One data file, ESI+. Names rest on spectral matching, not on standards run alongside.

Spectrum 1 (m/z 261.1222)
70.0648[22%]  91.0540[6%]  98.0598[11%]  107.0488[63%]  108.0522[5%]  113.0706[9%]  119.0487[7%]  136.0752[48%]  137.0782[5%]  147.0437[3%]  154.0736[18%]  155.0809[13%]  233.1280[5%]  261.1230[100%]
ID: [M+H]+, C14H16N2O3, O=C1C(Cc2ccc(O)cc2)N=C(O)C2CCCN12, cyclo(tyrosyl-prolyl) [level 2]. Retention time: 108 s.
Peak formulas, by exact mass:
70.0648 C4H8N+ pyrrolinium (proline/pyrrolidine immonium)
91.0540 C7H7+ benzyl/tropylium
98.0598 C5H8NO+
107.0488 C7H7O+ hydroxybenzyl
113.0706 C5H9N2O+
119.0487 C8H7O+
136.0752 C8H10NO+ tyrosine immonium
147.0437 C9H7O2+
154.0736 C7H10N2O2+•
155.0809 C7H11N2O2+
233.1280 C13H17N2O2+
261.1230 C14H17N2O3+ precursor

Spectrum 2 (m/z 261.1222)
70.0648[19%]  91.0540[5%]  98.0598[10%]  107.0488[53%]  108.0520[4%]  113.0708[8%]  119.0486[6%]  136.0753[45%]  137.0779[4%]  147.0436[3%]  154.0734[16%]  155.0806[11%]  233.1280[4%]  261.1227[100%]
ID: [M+H]+ of cyclo(tyrosyl-prolyl) (C14H16N2O3); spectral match. O=C1C(Cc2ccc(O)cc2)N=C(O)C2CCCN12. Retention time: 109 s.
Peak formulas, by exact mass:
70.0648 C4H8N+ pyrrolinium (proline/pyrrolidine immonium)
91.0540 C7H7+ benzyl/tropylium
98.0598 C5H8NO+
107.0488 C7H7O+ hydroxybenzyl
113.0708 C5H9N2O+
119.0486 C8H7O+
136.0753 C8H10NO+ tyrosine immonium
147.0436 C9H7O2+
154.0734 C7H10N2O2+•
155.0806 C7H11N2O2+
233.1280 C13H17N2O2+
261.1227 C14H17N2O3+ precursor

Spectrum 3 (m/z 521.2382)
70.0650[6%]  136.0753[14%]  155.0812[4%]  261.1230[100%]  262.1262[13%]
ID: The ion is C28H33N4O6+. Estimated probability 1.00. Retention time: 113 s.
Peak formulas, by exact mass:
70.0650 C4H8N+
136.0753 C8H10NO+
155.0812 C7H11N2O2+
261.1230 C14H17N2O3+

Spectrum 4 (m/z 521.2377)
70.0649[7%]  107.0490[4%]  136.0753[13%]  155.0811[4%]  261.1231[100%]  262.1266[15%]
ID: The ion is C28H33N4O6+. Likely class: Carboxylic acids and derivatives. Estimated probability 1.00. Retention time: 115 s.
Peak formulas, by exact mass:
70.0649 C4H8N+
107.0490 C7H7O+
136.0753 C8H10NO+
155.0811 C7H11N2O2+
261.1231 C14H17N2O3+

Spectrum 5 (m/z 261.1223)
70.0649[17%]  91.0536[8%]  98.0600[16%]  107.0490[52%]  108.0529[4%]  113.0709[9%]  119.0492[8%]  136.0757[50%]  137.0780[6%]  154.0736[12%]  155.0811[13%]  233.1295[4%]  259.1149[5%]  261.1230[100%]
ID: [M+H]+ of cyclo(tyrosyl-prolyl) (C14H16N2O3); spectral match. O=C1C(Cc2ccc(O)cc2)N=C(O)C2CCCN12. Retention time: 123 s.
Peak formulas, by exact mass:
70.0649 C4H8N+ pyrrolinium (proline/pyrrolidine immonium)
91.0536 C7H7+ benzyl/tropylium
98.0600 C5H8NO+
107.0490 C7H7O+ hydroxybenzyl
113.0709 C5H9N2O+
119.0492 C8H7O+
136.0757 C8H10NO+ tyrosine immonium
154.0736 C7H10N2O2+•
155.0811 C7H11N2O2+
233.1295 C13H17N2O2+
261.1230 C14H17N2O3+ precursor

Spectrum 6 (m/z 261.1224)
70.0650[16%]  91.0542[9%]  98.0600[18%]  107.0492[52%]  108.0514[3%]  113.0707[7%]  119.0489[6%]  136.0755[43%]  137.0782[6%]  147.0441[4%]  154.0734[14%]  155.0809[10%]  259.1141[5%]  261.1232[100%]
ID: [M+H]+ of cyclo(tyrosyl-prolyl) (C14H16N2O3); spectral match. O=C1C(Cc2ccc(O)cc2)N=C(O)C2CCCN12. Retention time: 124 s.
Peak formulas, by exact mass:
70.0650 C4H8N+ pyrrolinium (proline/pyrrolidine immonium)
91.0542 C7H7+ benzyl/tropylium
98.0600 C5H8NO+
107.0492 C7H7O+ hydroxybenzyl
113.0707 C5H9N2O+
119.0489 C8H7O+
136.0755 C8H10NO+ tyrosine immonium
147.0441 C9H7O2+
154.0734 C7H10N2O2+•
155.0809 C7H11N2O2+
261.1232 C14H17N2O3+ precursor

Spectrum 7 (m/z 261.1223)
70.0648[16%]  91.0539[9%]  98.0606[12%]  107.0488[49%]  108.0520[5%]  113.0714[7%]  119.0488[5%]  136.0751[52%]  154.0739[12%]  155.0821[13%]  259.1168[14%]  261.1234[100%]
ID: Level 2: cyclo(tyrosyl-prolyl) | C14H16N2O3 | [M+H]+ | C1CCC2C(O)=NC(Cc3ccc(O)cc3)C(=O)N12. Retention time: 126 s.
Peak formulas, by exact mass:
70.0648 C4H8N+ pyrrolinium (proline/pyrrolidine immonium)
91.0539 C7H7+ benzyl/tropylium
98.0606 C5H8NO+
107.0488 C7H7O+ hydroxybenzyl
113.0714 C5H9N2O+
119.0488 C8H7O+
136.0751 C8H10NO+ tyrosine immonium
154.0739 C7H10N2O2+•
155.0821 C7H11N2O2+

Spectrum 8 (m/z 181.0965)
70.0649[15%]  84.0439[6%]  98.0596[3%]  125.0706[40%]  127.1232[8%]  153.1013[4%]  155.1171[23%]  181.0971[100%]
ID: The ion is C9H13N2O2+. May be an in-source fragment. Estimated probability 0.99. Retention time: 166 s.
Peak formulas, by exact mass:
70.0649 C4H8N+
84.0439 C4H6NO+
98.0596 C5H8NO+
125.0706 C6H9N2O+
153.1013 C8H13N2O+
181.0971 C9H13N2O2+ precursor

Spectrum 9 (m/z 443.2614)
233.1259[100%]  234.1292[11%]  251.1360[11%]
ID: The ion is C22H36N4NaO4+. Estimated probability 0.97. Retention time: 212 s.
Peak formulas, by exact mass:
233.1259 C11H18N2NaO2+
251.1360 C11H20N2NaO3+

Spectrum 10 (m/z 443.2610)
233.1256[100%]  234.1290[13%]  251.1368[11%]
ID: The ion is C22H36N4NaO4+. Estimated probability 0.97. Retention time: 214 s.
Peak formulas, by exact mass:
251.1368 C11H20N2NaO3+

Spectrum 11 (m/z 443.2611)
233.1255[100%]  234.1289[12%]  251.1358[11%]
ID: The ion is C22H36N4NaO4+. Estimated probability 0.97. Retention time: 215 s.
Peak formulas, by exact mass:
251.1358 C11H20N2NaO3+

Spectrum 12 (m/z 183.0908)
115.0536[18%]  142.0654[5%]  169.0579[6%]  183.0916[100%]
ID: The ion is C12H11N2+. Estimated probability 0.99. Retention time: 223 s.
Peak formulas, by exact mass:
115.0536 C9H7+
142.0654 C10H8N+
183.0916 C12H11N2+ precursor

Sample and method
Organism or sample type: Burkholderia
Acquired on: impact
Extract: ethyl acetate
Strain: Burkholderia cenocepacia J2315
Time: 48 h
Medium: LB
Study: Burkholderia trimethoprim LB
